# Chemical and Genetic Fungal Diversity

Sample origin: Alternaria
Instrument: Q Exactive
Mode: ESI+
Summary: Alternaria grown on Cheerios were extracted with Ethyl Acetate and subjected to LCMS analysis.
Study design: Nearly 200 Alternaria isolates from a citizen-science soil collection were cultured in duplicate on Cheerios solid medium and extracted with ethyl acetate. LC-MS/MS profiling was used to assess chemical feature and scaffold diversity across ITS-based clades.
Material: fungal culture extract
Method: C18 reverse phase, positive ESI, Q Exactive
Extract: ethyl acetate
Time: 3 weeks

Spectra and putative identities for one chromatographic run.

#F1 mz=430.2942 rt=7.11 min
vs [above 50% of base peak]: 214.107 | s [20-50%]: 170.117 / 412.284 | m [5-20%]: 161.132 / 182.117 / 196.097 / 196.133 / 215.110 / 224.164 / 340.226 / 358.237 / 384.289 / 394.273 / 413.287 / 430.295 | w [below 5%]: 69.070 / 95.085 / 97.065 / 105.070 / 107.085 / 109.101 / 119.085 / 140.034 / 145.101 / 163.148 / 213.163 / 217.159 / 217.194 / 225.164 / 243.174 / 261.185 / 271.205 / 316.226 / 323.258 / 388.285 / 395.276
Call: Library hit: CCC(C)c1c(O)c(C(=O)C2C3C(C)CC(C)CC3C=CC2C2(C)OC2C)c(O)n1C; C26H39NO4; [M+H]+.
Annotated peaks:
- m/z 69.070 C5H9+
- m/z 95.085 C7H11+
- m/z 97.065 C6H9O+
- m/z 105.070 C8H9+
- m/z 107.085 C8H11+
- m/z 109.101 C8H13+
- m/z 119.085 C9H11+
- m/z 140.034 C6H6NO3+
- m/z 145.101 C11H13+
- m/z 161.132 C12H17+
- m/z 163.148 C12H19+
- m/z 170.117 C9H16NO2+ (*c1c(O)c(C(C)CC)n(C)c1O)
- m/z 182.117 C10H16NO2+
- m/z 196.097 C10H14NO3+ (*C(=O)c1c(O)c(C(C)CC)n(C)c1O)
- m/z 196.133 C11H18NO2+
- m/z 213.163 C16H21+
- m/z 214.107 C10H16NO4+
- m/z 217.194 C16H25+
- m/z 224.164 C13H22NO2+
- m/z 225.164 C17H21+
- m/z 243.174 C17H23O+
- m/z 261.185 C17H25O2+ (*C(=O)C1C2C(C)CC(C)CC2C=CC1C1(C)OC1C)
- m/z 316.226 C20H30NO2+
- m/z 340.226 C22H30NO2+
- m/z 358.237 C22H32NO3+ (*C1C=CC2CC(C)CC(C)C2C1C(=O)c1c(O)c(C(C)CC)n(C)c1O)
- m/z 384.289 C25H38NO2+
- m/z 388.285 C24H38NO3+
- m/z 394.273 C26H36NO2+
- m/z 412.284 C26H38NO3+
- m/z 430.295 precursor

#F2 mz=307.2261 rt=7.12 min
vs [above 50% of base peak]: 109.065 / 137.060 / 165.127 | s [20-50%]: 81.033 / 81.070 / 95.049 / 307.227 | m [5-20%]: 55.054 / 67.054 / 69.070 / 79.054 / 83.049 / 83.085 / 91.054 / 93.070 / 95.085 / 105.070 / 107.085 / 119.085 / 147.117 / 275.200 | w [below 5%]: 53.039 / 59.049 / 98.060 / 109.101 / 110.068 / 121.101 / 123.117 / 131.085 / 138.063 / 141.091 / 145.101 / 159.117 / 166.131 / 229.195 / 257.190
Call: Composition C19H31O3+; not identified further.
Annotated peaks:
- m/z 55.054 C4H7+
- m/z 67.054 C5H7+
- m/z 69.070 C5H9+
- m/z 79.054 C6H7+
- m/z 81.033 C5H5O+
- m/z 81.070 C6H9+
- m/z 83.049 C5H7O+
- m/z 83.085 C6H11+
- m/z 91.054 C7H7+
- m/z 93.070 C7H9+
- m/z 95.049 C6H7O+
- m/z 95.085 C7H11+
- m/z 105.070 C8H9+
- m/z 107.085 C8H11+
- m/z 109.065 C7H9O+
- m/z 109.101 C8H13+
- m/z 119.085 C9H11+
- m/z 123.117 C9H15+
- m/z 131.085 C10H11+
- m/z 137.060 C8H9O2+
- m/z 147.117 C11H15+
- m/z 165.127 C11H17O+
- m/z 275.200 C18H27O2+
- m/z 307.227 precursor

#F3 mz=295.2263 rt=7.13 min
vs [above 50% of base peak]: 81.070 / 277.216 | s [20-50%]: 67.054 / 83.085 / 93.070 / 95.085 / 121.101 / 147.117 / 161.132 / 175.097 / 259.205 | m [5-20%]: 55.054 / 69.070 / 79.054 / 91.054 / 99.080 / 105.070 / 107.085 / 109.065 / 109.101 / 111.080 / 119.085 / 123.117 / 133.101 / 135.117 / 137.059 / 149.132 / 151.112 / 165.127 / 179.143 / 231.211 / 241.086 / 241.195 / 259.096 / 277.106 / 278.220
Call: Composition C18H31O3+; not identified further.
Annotated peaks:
- m/z 55.054 C4H7+
- m/z 67.054 C5H7+
- m/z 69.070 C5H9+
- m/z 79.054 C6H7+
- m/z 81.070 C6H9+
- m/z 83.085 C6H11+
- m/z 91.054 C7H7+
- m/z 93.070 C7H9+
- m/z 95.085 C7H11+
- m/z 99.080 C6H11O+
- m/z 105.070 C8H9+
- m/z 107.085 C8H11+
- m/z 109.065 C7H9O+
- m/z 109.101 C8H13+
- m/z 111.080 C7H11O+
- m/z 119.085 C9H11+
- m/z 121.101 C9H13+
- m/z 123.117 C9H15+
- m/z 133.101 C10H13+
- m/z 135.117 C10H15+
- m/z 137.059 C8H9O2+
- m/z 147.117 C11H15+
- m/z 149.132 C11H17+
- m/z 151.112 C10H15O+
- m/z 161.132 C12H17+
- m/z 165.127 C11H17O+
- m/z 179.143 C12H19O+
- m/z 231.211 C17H27+
- m/z 241.195 C18H25+
- m/z 259.205 C18H27O+
- m/z 277.216 C18H29O2+

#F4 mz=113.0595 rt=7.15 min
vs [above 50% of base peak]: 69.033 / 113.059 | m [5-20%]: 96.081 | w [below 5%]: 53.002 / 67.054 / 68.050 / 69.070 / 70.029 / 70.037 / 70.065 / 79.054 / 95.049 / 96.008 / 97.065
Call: Composition C6H9O2+; not identified further.
Annotated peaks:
- m/z 69.033 C4H5O+
- m/z 69.070 C5H9+
- m/z 113.059 precursor

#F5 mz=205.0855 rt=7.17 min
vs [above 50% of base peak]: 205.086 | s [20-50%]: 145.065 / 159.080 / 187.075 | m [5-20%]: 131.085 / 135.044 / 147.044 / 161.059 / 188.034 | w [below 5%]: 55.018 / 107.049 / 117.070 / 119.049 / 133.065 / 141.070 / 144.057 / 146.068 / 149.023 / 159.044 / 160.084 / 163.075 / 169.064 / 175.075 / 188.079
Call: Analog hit: 8-hydroxy-3-(4-oxopentyl)-3,4-dihydroisochromen-1-one | CC(=O)CCCC1Cc2cccc(O)c2C(=O)O1 | [M+H-H2O]+ | delta -26.0157 | -C2H2. Ion formula C12H13O3+. The scaffold is a hypothesis.
Annotated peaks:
- m/z 55.018 C3H3O+
- m/z 107.049 C7H7O+
- m/z 117.070 C9H9+
- m/z 119.049 C8H7O+
- m/z 131.085 C10H11+
- m/z 133.065 C9H9O+
- m/z 135.044 C8H7O2+
- m/z 141.070 C11H9+
- m/z 145.065 C10H9O+
- m/z 147.044 C9H7O2+
- m/z 149.023 C8H5O3+
- m/z 159.080 C11H11O+
- m/z 161.059 C10H9O2+
- m/z 163.075 C10H11O2+
- m/z 169.064 C12H9O+
- m/z 187.075 C12H11O2+
- m/z 205.086 precursor

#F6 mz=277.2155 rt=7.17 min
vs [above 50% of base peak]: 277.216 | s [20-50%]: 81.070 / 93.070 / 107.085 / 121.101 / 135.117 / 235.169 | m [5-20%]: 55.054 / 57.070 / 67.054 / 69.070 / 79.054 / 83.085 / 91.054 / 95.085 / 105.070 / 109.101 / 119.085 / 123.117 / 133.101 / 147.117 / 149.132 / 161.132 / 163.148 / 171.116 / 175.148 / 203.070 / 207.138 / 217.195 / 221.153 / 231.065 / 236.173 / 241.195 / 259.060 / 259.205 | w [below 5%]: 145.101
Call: Composition C18H29O2+; not identified further.
Annotated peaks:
- m/z 55.054 C4H7+
- m/z 57.070 C4H9+
- m/z 67.054 C5H7+
- m/z 69.070 C5H9+
- m/z 79.054 C6H7+
- m/z 81.070 C6H9+
- m/z 83.085 C6H11+
- m/z 91.054 C7H7+
- m/z 93.070 C7H9+
- m/z 95.085 C7H11+
- m/z 105.070 C8H9+
- m/z 107.085 C8H11+
- m/z 109.101 C8H13+
- m/z 119.085 C9H11+
- m/z 121.101 C9H13+
- m/z 123.117 C9H15+
- m/z 133.101 C10H13+
- m/z 135.117 C10H15+
- m/z 145.101 C11H13+
- m/z 147.117 C11H15+
- m/z 149.132 C11H17+
- m/z 161.132 C12H17+
- m/z 163.148 C12H19+
- m/z 175.148 C13H19+
- m/z 207.138 C13H19O2+
- m/z 217.195 C16H25+
- m/z 221.153 C14H21O2+
- m/z 235.169 C15H23O2+
- m/z 241.195 C18H25+
- m/z 259.205 C18H27O+
- m/z 277.216 precursor

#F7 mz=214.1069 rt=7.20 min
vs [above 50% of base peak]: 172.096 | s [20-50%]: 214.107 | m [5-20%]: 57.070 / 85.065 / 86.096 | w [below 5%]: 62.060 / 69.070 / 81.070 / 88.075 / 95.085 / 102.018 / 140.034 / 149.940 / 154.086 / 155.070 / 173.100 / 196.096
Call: Composition C10H16NO4+; not identified further.
Annotated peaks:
- m/z 57.070 C4H9+
- m/z 85.065 C5H9O+
- m/z 86.096 C5H12N+
- m/z 172.096 C8H14NO3+
- m/z 196.096 C10H14NO3+
- m/z 214.107 precursor

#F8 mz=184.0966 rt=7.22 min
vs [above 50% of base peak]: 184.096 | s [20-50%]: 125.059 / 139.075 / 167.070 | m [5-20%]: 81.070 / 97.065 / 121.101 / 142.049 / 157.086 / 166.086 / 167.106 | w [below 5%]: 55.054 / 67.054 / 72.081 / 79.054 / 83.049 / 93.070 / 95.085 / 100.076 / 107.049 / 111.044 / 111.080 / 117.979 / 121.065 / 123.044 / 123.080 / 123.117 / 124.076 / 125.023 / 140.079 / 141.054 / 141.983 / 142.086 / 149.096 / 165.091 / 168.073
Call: Likely formula C9H13NO3 ([M+H]+, ion C9H14NO3+).
Annotated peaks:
- m/z 55.054 C4H7+
- m/z 67.054 C5H7+
- m/z 72.081 C4H10N+
- m/z 79.054 C6H7+
- m/z 81.070 C6H9+
- m/z 83.049 C5H7O+
- m/z 93.070 C7H9+
- m/z 95.085 C7H11+
- m/z 97.065 C6H9O+
- m/z 100.076 C5H10NO+
- m/z 111.044 C6H7O2+
- m/z 111.080 C7H11O+
- m/z 121.065 C8H9O+
- m/z 123.044 C7H7O2+
- m/z 123.080 C8H11O+
- m/z 124.076 C7H10NO+
- m/z 125.059 C7H9O2+
- m/z 139.075 C8H11O2+
- m/z 141.054 C7H9O3+
- m/z 142.049 C6H8NO3+
- m/z 142.086 C7H12NO2+
- m/z 157.086 C8H13O3+
- m/z 166.086 C9H12NO2+
- m/z 167.070 C9H11O3+
- m/z 184.096 precursor
Structure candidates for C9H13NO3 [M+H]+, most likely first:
- 3-Aipta, CC(=O)C1=C(O)C(C(C)C)NC1=O 0.20
- not listed 0.80

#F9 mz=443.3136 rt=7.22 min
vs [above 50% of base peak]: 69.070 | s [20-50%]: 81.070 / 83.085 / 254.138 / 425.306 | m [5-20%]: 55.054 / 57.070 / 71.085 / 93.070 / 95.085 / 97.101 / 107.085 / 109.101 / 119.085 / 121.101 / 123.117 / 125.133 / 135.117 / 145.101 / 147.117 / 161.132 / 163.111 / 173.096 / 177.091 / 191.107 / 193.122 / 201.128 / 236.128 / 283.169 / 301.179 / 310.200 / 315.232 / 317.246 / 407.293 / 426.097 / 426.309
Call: Composition C28H43O4+; not identified further.
Annotated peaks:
- m/z 55.054 C4H7+
- m/z 57.070 C4H9+
- m/z 69.070 C5H9+
- m/z 71.085 C5H11+
- m/z 81.070 C6H9+
- m/z 83.085 C6H11+
- m/z 93.070 C7H9+
- m/z 95.085 C7H11+
- m/z 97.101 C7H13+
- m/z 107.085 C8H11+
- m/z 109.101 C8H13+
- m/z 119.085 C9H11+
- m/z 121.101 C9H13+
- m/z 123.117 C9H15+
- m/z 125.133 C9H17+
- m/z 135.117 C10H15+
- m/z 145.101 C11H13+
- m/z 147.117 C11H15+
- m/z 161.132 C12H17+
- m/z 163.111 C11H15O+
- m/z 173.096 C12H13O+
- m/z 177.091 C11H13O2+
- m/z 191.107 C12H15O2+
- m/z 193.122 C12H17O2+
- m/z 201.128 C14H17O+
- m/z 283.169 C19H23O2+
- m/z 301.179 C19H25O3+
- m/z 315.232 C21H31O2+
- m/z 317.246 C21H33O2+
- m/z 407.293 C28H39O2+

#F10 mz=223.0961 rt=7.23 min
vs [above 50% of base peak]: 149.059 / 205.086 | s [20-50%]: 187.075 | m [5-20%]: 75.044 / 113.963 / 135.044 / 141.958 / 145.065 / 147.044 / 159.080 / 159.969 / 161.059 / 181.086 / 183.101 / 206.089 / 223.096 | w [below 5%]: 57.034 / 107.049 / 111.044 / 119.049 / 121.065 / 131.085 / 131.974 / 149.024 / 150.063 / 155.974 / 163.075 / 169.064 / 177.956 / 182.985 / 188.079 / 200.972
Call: Likely formula C12H14O4 ([M+H]+, ion C12H15O4+).
Annotated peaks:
- m/z 75.044 C3H7O2+
- m/z 107.049 C7H7O+
- m/z 119.049 C8H7O+
- m/z 135.044 C8H7O2+
- m/z 145.065 C10H9O+
- m/z 147.044 C9H7O2+
- m/z 149.059 C9H9O2+
- m/z 159.080 C11H11O+
- m/z 161.059 C10H9O2+
- m/z 181.086 C10H13O3+
- m/z 187.075 C12H11O2+
- m/z 205.086 C12H13O3+
- m/z 223.096 precursor

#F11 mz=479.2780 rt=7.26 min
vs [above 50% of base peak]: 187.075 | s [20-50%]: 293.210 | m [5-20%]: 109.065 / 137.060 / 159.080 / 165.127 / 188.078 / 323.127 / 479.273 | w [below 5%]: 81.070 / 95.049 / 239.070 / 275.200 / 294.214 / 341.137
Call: Level 4: C30H39O5+.
Annotated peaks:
- m/z 109.065 C7H9O+
- m/z 137.060 C8H9O2+
- m/z 159.080 C11H11O+
- m/z 165.127 C11H17O+
- m/z 187.075 C12H11O2+
- m/z 293.210 C18H29O3+
- m/z 323.127 C20H19O4+
- m/z 479.273 precursor

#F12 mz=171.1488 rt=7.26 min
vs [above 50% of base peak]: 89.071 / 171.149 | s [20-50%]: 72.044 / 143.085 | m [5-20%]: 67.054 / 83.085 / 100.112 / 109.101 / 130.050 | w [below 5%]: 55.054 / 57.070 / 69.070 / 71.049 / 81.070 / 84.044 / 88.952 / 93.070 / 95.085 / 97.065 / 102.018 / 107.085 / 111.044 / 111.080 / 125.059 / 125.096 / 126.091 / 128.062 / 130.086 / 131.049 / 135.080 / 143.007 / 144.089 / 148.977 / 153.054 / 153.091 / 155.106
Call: Likely formula C9H18N2O ([M+H]+, ion C9H19N2O+).
Annotated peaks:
- m/z 55.054 C4H7+
- m/z 67.054 C5H7+
- m/z 72.044 C3H6NO+
- m/z 83.085 C6H11+
- m/z 84.044 C4H6NO+
- m/z 89.071 C3H9N2O+
- m/z 93.070 C7H9+
- m/z 100.112 C6H14N+
- m/z 107.085 C8H11+
- m/z 109.101 C8H13+
- m/z 111.080 C7H11O+
- m/z 171.149 precursor
